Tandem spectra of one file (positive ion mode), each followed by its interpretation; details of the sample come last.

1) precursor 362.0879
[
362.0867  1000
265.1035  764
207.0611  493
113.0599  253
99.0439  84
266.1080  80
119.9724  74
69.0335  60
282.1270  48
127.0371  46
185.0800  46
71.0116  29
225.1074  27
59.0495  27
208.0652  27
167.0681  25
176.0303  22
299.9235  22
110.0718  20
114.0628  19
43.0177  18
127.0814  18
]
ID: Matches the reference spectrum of topiramate. Formula C12H21NO8S, ion [M+Na]+, structure CC1(C)OC2COC3(COS(N)(=O)=O)OC(C)(C)OC3C2O1. Isomers are not excluded. (Dioxolopyrans). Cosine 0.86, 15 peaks.

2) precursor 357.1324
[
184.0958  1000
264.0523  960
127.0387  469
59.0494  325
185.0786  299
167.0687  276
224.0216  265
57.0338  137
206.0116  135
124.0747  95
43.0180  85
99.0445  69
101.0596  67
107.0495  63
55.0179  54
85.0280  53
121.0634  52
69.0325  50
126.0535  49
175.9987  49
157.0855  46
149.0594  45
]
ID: Fragments: 264.0523 C9H14NO6S+, 224.0216 C6H10NO6S+, 184.0958 C9H14NO3+, 127.0387 C6H7O3+, 59.0494 C3H7O+, 57.0338 C3H5O+. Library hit: topiramate; C12H21NO8S; [M+NH4]+; O1C2C3OC(C)(C)OC3COC2(COS(N)(=O)=O)OC1(C)C. Stereochemistry is not determined. (Organoheterocyclic compounds > Dioxolopyrans).

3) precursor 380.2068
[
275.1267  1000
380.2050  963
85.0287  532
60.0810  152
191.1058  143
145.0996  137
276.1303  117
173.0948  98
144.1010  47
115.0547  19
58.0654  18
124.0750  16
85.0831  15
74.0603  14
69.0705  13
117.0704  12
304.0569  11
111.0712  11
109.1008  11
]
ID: Assigned ions: 275.1267 C16H19O4+, 85.0287 C4H5O2+, 60.0810 C3H10N+. C20H30NO6+; most likely C20H29NO6 as [M+H]+. No structure assigned. Class: Fatty Acyls. Estimated probability 0.97.
Possible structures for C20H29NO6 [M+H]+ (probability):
  12% CC(Cc1ccc(C(C)C(=O)O)cc1)C(=O)OC(CC(=O)[O-])C[N+](C)(C)C (in silico)
  6% CC(Cc1ccc(C(C)C(=O)OC(CC(=O)[O-])C[N+](C)(C)C)cc1)C(=O)O (in silico)
  82% none of these

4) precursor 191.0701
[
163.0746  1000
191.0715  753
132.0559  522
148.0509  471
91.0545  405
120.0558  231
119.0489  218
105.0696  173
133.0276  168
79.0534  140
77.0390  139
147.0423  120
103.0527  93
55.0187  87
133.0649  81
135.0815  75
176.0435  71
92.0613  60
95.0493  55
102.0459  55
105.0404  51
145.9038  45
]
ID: The precursor loses CO (carbon monoxide) to 163.0746. Marker ions: 91.0545 benzyl/tropylium. [M+H-H2O]+, C11H12O4, COc1ccc(C=CC(=O)O)cc1OC, 3,4-Dimethoxycinnamic acid [level 2]. (Phenylpropanoids and polyketides / Cinnamic acids and derivatives). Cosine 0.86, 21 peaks.

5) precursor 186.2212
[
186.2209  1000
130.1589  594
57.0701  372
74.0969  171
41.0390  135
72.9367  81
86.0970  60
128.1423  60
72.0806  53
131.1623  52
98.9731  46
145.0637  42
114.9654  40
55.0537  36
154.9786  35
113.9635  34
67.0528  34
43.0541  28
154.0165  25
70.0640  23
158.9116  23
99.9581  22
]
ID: Ion formula C12H28N+; adduct and structure open. Class: Organonitrogen compounds. Estimated probability 1.00.

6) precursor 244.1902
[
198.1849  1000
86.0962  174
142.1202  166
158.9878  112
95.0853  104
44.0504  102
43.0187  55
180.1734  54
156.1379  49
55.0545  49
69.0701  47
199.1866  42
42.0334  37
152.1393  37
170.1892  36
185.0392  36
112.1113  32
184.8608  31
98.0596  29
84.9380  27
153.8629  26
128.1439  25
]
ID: Fragments: 198.1849 C12H24NO+, 86.0962 C5H12N+. C13H26NO3+; most likely C13H25NO3 as [M+H]+. No structure assigned. Class: Carboxylic acids and derivatives. Estimated probability 0.94.

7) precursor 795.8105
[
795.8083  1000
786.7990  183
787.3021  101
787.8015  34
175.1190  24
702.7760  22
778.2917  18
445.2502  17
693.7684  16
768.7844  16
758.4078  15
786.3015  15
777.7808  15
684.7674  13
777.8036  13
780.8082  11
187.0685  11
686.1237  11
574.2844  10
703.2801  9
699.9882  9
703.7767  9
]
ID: No annotation.

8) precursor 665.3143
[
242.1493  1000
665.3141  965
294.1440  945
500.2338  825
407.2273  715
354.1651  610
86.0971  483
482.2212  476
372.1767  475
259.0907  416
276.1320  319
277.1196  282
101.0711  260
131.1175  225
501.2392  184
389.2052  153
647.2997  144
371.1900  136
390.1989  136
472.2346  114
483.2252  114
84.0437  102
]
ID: Peaks explained: 500.2338 C21H34N5O9+, 372.1767 C16H26N3O7+, 354.1651 C16H24N3O6+, 294.1440 C14H20N3O4+, 242.1493 C11H20N3O3+, 86.0971 C5H12N+. C30H45N6O11+; most likely C30H44N6O11 as [M+H]+. No structure assigned. Class: Carboxylic acids and derivatives. Estimated probability 0.97.
Possible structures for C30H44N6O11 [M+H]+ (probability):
  22% CC(C)CC(NC(=O)C(CCC(=O)O)NC(=O)C(N)CCC(=O)O)C(=O)NC(CCC(N)=O)C(=O)NC(Cc1ccccc1)C(=O)O (in silico)
  78% none of these

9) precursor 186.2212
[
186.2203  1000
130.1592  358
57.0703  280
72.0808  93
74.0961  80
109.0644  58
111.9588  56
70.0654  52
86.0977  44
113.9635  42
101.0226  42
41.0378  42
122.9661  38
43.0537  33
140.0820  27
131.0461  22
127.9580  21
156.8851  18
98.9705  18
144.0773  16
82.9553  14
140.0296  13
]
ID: Fragment formulas: 130.1592 C8H20N+, 57.0703 C4H9+. Ion formula C12H28N+; adduct and structure open. Class: Organonitrogen compounds. Estimated probability 1.00.

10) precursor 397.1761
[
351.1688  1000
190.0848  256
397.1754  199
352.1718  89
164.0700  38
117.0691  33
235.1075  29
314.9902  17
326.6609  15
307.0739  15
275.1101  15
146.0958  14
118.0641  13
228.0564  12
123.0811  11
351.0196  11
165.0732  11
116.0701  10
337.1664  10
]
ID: [M+H]+ of C22H24N2O5: Benazeprilat, O=C(O)CN1C(=O)C(NC(CCc2ccccc2)C(=O)O)CCc2ccccc21, or an isomer much like it. Class: Carboxylic acids and derivatives. Estimated probability 0.98.
Possible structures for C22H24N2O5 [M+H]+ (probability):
  98% Benazeprilat, O=C(O)CN1C(=O)C(NC(CCc2ccccc2)C(=O)O)CCc2ccccc21
  2% none of these

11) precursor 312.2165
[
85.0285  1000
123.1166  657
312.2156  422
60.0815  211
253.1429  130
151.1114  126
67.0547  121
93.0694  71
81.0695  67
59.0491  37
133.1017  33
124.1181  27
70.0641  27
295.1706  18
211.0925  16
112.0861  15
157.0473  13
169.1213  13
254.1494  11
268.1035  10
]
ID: Main product ions: 253.1429 C14H21O4+, 151.1114 C10H15O+, 123.1166 C9H15+, 85.0285 C4H5O2+, 67.0547 C5H7+, 60.0815 C3H10N+. Level 3: CAR 10:2 | C17H29NO4 | [M+H]+.

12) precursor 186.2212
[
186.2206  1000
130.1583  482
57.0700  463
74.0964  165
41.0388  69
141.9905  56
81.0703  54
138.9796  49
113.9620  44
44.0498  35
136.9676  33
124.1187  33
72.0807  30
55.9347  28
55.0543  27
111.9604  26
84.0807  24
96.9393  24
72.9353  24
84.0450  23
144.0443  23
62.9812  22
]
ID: Peaks explained: 130.1583 C8H20N+, 74.0964 C4H12N+, 57.0700 C4H9+. Ion formula C12H28N+; adduct and structure open. Class: Organonitrogen compounds. Estimated probability 1.00.

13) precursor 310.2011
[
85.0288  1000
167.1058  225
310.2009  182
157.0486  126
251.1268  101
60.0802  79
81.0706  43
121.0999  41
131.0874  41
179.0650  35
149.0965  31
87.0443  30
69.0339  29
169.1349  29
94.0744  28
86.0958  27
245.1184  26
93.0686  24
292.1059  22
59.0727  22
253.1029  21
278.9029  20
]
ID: Assigned ions: 251.1268 C14H19O4+, 167.1058 C10H15O2+, 157.0486 C7H9O4+, 85.0288 C4H5O2+. Level 3: CAR 10:3 | C17H27NO4 | [M+H]+.

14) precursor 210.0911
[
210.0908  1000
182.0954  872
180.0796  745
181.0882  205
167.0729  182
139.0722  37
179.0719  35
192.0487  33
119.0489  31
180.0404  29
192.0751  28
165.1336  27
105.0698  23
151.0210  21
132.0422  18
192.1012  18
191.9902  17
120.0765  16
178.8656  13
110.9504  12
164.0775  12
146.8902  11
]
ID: Fragments: 182.0954 C13H12N+, 180.0796 C13H10N+. Ion formula C14H12NO+; adduct and structure open. Estimated probability 1.00.

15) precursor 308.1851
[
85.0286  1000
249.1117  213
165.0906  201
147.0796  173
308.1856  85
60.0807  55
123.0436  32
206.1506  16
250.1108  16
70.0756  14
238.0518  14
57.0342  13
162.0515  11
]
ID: Fragment formulas: 249.1117 C14H17O4+, 165.0906 C10H13O2+, 147.0796 C10H11O+, 85.0286 C4H5O2+. Ion formula C17H26NO4+; adduct and structure open. Estimated probability 1.00.

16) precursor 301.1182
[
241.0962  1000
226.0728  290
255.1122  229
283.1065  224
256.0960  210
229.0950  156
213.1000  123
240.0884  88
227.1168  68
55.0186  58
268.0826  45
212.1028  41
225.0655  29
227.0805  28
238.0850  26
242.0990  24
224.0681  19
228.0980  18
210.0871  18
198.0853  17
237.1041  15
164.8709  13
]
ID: Fragment formulas: 255.1122 C15H15N2O2+, 241.0962 C14H13N2O2+. C16H17N2O4+; most likely C16H16N2O4 as [M+H]+. No structure assigned. Estimated probability 0.90.
Possible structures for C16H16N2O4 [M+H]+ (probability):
  16% C=CC1=C(C)C(=CC2=NC(=O)C(CCC(=O)O)=C2C)NC1=O
  84% none of these

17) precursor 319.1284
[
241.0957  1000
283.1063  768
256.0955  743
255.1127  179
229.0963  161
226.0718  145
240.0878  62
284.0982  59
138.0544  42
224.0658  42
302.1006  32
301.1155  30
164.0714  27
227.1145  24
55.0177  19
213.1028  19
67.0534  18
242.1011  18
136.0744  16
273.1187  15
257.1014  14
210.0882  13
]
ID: Main product ions: 283.1063 C16H15N2O3+, 256.0955 C15H14NO3+, 255.1127 C15H15N2O2+, 241.0957 C14H13N2O2+. C16H19N2O5+; most likely C16H18N2O5 as [M+H]+. No structure assigned. Estimated probability 0.98.
Possible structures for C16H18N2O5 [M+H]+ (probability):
  19% C=CC1=C(C)C(=O)NC1(O)C=C1NC(=O)C(CCC(=O)O)=C1C
  8% C=CC1=C(C)C(=O)NC1=CC1(O)NC(=O)C(CCC(=O)O)=C1C
  6% C=CC1=C(C)C(O)(C=C2NC(=O)C(CCC(=O)O)=C2C)NC1=O
  67% none of these

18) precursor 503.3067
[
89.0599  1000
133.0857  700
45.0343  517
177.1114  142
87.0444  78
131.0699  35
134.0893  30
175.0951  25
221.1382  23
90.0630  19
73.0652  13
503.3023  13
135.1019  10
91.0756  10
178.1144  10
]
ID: Main product ions: 177.1114 C8H17O4+, 133.0857 C6H13O3+, 89.0599 C4H9O2+, 87.0444 C4H7O2+. Neutral formula C22H46O12 ([M+H]+); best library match undecaethylene glycol, SMILES OCCOCCOCCOCCOCCOCCOCCOCCOCCOCCOCCO. Class: Organic oxygen compounds / Organooxygen compounds. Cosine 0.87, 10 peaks.

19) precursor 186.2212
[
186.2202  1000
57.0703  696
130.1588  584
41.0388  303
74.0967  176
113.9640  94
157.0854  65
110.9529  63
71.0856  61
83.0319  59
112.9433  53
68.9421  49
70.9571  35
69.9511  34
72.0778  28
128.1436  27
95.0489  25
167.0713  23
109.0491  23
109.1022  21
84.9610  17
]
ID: Assigned ions: 130.1588 C8H20N+, 74.0967 C4H12N+, 57.0703 C4H9+, 41.0388 C3H5+. Ion formula C12H28N+; adduct and structure open. Class: Organonitrogen compounds. Estimated probability 1.00.

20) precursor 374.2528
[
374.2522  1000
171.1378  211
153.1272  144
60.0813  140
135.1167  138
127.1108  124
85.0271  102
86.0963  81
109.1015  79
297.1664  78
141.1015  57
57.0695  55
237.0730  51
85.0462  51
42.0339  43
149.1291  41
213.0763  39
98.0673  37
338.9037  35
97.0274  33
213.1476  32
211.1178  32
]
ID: Peaks explained: 171.1378 C10H19O2+, 153.1272 C10H17O+. Level 3: CAR 12:1;O2 | C19H35NO6 | [M+H]+.

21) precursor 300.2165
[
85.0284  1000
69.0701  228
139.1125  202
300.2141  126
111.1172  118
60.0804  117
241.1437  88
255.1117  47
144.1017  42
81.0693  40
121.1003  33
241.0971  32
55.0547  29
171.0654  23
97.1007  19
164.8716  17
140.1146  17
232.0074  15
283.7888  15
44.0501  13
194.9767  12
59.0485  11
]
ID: Peaks explained: 111.1172 C8H15+, 85.0284 C4H5O2+, 69.0701 C5H9+. [M+H]+ of CAR 9:1, C16H29NO4 (rule-based lipid annotation).

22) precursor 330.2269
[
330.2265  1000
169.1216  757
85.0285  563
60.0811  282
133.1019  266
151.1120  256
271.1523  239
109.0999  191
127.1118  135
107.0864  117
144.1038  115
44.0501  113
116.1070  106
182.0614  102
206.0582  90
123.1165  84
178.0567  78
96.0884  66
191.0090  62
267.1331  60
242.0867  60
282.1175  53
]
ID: CAR 10:1;O, C17H31NO5, [M+H]+; acylcarnitine by its class-specific fragments.

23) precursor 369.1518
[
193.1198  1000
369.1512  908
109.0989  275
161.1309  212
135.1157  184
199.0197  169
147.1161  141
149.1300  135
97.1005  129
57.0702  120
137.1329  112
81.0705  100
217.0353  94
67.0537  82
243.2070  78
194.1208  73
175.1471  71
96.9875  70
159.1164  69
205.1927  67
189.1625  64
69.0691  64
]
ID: Fragment formulas: 193.1198 C10H18NaO2+, 147.1161 C11H15+, 137.1329 C10H17+, 135.1157 C10H15+, 97.1005 C7H13+, 57.0702 C4H9+. C16H26NaO8+; most likely C16H26O8 as [M+Na]+. No structure assigned. Estimated probability 0.95.

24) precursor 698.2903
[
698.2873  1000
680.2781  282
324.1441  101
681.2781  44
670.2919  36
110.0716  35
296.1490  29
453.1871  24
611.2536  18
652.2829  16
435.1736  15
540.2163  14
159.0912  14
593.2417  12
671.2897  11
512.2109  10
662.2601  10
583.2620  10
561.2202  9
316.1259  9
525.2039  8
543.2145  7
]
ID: Peaks explained: 680.2781 C31H38N9O9+, 670.2919 C30H40N9O9+, 611.2536 C28H35N8O8+, 110.0716 C5H8N3+. C31H40N9O10+; most likely C31H39N9O10 as [M+H]+. No structure assigned. Class: Carboxylic acids and derivatives. Estimated probability 0.93.
Possible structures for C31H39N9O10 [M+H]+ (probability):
  5% CC1NC(=O)C(CO)NC(=O)C(Cc2cnc[nH]2)NC(=O)C(Cc2c[nH]c3ccccc23)NC(=O)C(CCC(=O)O)NC(=O)C(CO)NC1=O (in silico)
  5% CC1NC(=O)C(CO)NC(=O)C(CCC(=O)O)NC(=O)C(Cc2c[nH]c3ccccc23)NC(=O)C(Cc2cnc[nH]2)NC(=O)C(CO)NC1=O (in silico)
  90% none of these

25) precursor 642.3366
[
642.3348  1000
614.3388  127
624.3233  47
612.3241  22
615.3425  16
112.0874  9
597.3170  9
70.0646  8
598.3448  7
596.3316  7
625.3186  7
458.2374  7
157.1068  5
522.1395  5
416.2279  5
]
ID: Fragments: 624.3233 C33H41F3N7O2+, 614.3388 C32H43F3N7O2+. Best formula C33H42F3N7O3 as [M+H]+; not identified further.

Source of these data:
Organism: Homo sapiens
MS platform: 6545 Q-TOF LC/MS
Project: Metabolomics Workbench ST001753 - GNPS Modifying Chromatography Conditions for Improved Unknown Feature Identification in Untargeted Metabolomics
